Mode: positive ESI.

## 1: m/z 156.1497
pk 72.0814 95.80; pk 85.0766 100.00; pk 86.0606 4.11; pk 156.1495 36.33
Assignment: Ion C8H18N3+, likely [M+H]+ of C8H17N3; structure open. Energy setting: 30.
Peak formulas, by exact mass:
72.0814 C4H10N+ loss of C4H8N2
85.0766 C4H9N2+ loss of C4H9N
156.1495 C8H18N3+ precursor

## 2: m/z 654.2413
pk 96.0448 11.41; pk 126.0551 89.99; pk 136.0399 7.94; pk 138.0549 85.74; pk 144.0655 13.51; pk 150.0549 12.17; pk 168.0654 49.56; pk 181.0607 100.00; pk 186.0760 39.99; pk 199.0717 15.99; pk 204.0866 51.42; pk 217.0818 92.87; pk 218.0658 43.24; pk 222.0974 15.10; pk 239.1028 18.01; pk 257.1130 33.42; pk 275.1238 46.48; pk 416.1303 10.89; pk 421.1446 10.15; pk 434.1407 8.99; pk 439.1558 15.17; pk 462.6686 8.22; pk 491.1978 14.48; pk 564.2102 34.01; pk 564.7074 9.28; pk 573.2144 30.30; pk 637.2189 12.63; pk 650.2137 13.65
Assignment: C29H33FN9O8+ fits the precursor and fragments; [M+H]+ of C29H32FN9O8. Structure not assigned. Energy setting: 30.
Peak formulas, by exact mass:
126.0551 C6H8NO2+
138.0549 C7H8NO2+
144.0655 C6H10NO3+
150.0549 C8H8NO2+
168.0654 C8H10NO3+
186.0760 C8H12NO4+
199.0717 C8H11N2O4+
222.0974 C8H16NO6+
239.1028 C11H15N2O4+
637.2189 C29H30FN8O8+ loss of NH3

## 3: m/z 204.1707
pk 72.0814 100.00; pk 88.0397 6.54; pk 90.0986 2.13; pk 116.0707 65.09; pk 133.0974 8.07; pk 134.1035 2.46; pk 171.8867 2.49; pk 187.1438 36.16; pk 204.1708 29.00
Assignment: Ion C9H22N3O2+, likely [M+H]+ of C9H21N3O2; structure open. Energy setting: 30.
Structure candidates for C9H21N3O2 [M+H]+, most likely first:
NCCCCNCCCNC(=O)CO (in silico): 13%
NCCCNCCCCNC(=O)CO (in silico): 10%
none of these: 77%
Peak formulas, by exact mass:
72.0814 C4H10N+
88.0397 C3H6NO2+
116.0707 C5H10NO2+ loss of C4H12N2
133.0974 C5H13N2O2+ loss of C4H9N
187.1438 C9H19N2O2+ loss of NH3
204.1708 C9H22N3O2+ precursor
